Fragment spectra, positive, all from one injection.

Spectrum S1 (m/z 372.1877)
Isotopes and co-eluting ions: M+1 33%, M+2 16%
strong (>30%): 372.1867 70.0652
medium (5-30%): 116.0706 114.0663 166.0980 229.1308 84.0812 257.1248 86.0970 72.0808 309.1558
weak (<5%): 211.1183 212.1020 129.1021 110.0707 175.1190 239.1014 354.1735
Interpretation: C15H26N5O6+; most likely C15H25N5O6 as [M+H]+. No structure assigned. Elutes at 264 s. Collision energy 30.
Assigned peaks: 372.1867 C15H26N5O6+ precursor; 309.1558 C14H21N4O4+ loss of CH5NO2; 257.1248 C10H17N4O4+; 175.1190 C6H15N4O2+; 166.0980 C8H12N3O+; 129.1021 C6H13N2O+; 116.0706 C5H10NO2+; 114.0663 C4H8N3O+; 110.0707 C5H8N3+; 86.0970 C5H12N+; 84.0812 C5H10N+; 72.0808 C4H10N+; 70.0652 C4H8N+

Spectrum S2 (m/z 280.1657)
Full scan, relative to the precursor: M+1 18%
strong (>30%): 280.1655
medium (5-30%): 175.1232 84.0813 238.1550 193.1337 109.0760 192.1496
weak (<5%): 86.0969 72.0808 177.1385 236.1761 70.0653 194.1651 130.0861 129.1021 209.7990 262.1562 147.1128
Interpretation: C14H22N3O3+; most likely C14H21N3O3 as [M+H]+. No structure assigned. Elutes at 266 s. Collision energy 30.
Assigned peaks: 280.1655 C14H22N3O3+ precursor; 238.1550 C12H20N3O2+ loss of C2H2O; 236.1761 C13H22N3O+ loss of CO2; 194.1651 C11H20N3+ loss of C3H2O3; 193.1337 C11H17N2O+ loss of C3H5NO2; 192.1496 C11H18N3+ loss of C3H4O3; 177.1385 C11H17N2+; 175.1232 C11H15N2+; 147.1128 C6H15N2O2+; 130.0861 C6H12NO2+; 129.1021 C6H13N2O+; 109.0760 C6H9N2+; 86.0969 C5H12N+; 84.0813 C5H10N+; 72.0808 C4H10N+; 70.0653 C4H8N+

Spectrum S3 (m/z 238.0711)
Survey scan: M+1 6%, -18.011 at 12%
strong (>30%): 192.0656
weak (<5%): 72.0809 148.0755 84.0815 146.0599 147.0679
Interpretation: C11H12NO5+; most likely C11H11NO5 as [M+H]+. No structure assigned. Elutes at 265 s. Collision energy 30.
Assigned peaks: 192.0656 C10H10NO3+ loss of CH2O2
Possible structures for C11H11NO5 [M+H]+ (probability): 33% N-(carboxycarbonyl)-phenylalanine, O=C(O)C(=O)NC(Cc1ccccc1)C(=O)O; 67% not listed

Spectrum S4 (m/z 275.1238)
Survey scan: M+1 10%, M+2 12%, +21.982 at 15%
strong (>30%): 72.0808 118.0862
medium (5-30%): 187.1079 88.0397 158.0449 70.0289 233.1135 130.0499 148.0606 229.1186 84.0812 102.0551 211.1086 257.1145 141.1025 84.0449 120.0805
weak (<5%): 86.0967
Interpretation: C11H19N2O6+; most likely C11H18N2O6 as [M+H]+. No structure assigned. Elutes at 265 s. Collision energy 30.
Assigned peaks: 233.1135 C9H17N2O5+ loss of C2H2O; 229.1186 C10H17N2O4+ loss of CH2O2; 211.1086 C10H15N2O3+ loss of CH2O2 + H2O; 187.1079 C8H15N2O3+ loss of C3H4O3; 158.0449 C6H8NO4+; 148.0606 C5H10NO4+; 141.1025 C7H13N2O+; 130.0499 C5H8NO3+; 120.0805 C8H10N+; 118.0862 C5H12NO2+; 102.0551 C4H8NO2+; 88.0397 C3H6NO2+; 86.0967 C5H12N+; 84.0812 C5H10N+; 84.0449 C4H6NO+; 72.0808 C4H10N+; 70.0289 C3H4NO+

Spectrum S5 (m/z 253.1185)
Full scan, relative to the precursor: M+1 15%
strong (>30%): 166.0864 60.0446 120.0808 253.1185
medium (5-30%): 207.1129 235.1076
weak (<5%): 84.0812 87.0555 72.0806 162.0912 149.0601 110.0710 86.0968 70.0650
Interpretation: Level 2: Ser-phe | C12H16N2O4 | [M+H]+ | NC(CO)C(=O)NC(Cc1ccccc1)C(=O)O. Elutes at 265 s. Collision energy 30.
Assigned peaks: 253.1185 C12H17N2O4+ precursor; 235.1076 C12H15N2O3+ loss of H2O; 207.1129 C11H15N2O2+ loss of CH2O2; 166.0864 C9H12NO2+ (piece *NC(Cc1ccccc1)C(=O)O); 162.0912 C10H12NO+ loss of C2H5NO3; 149.0601 C9H9O2+ (piece *C(Cc1ccccc1)C(=O)O); 120.0808 C8H10N+ phenylalanine immonium; 87.0555 C3H7N2O+; 86.0968 C5H12N+; 84.0812 C5H10N+; 72.0806 C4H10N+; 70.0650 C4H8N+; 60.0446 C2H6NO+

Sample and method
Acquired on: Thermo Q Exactive Orbitrap
Study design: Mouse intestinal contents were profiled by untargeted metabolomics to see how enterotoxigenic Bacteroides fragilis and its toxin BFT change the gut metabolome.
Sample: run type: pooled QC; chromatography: Reversed phase; Thermo Hypersil GOLD aQ (100 x 2.1mm,1.9um); material: Feces
Title: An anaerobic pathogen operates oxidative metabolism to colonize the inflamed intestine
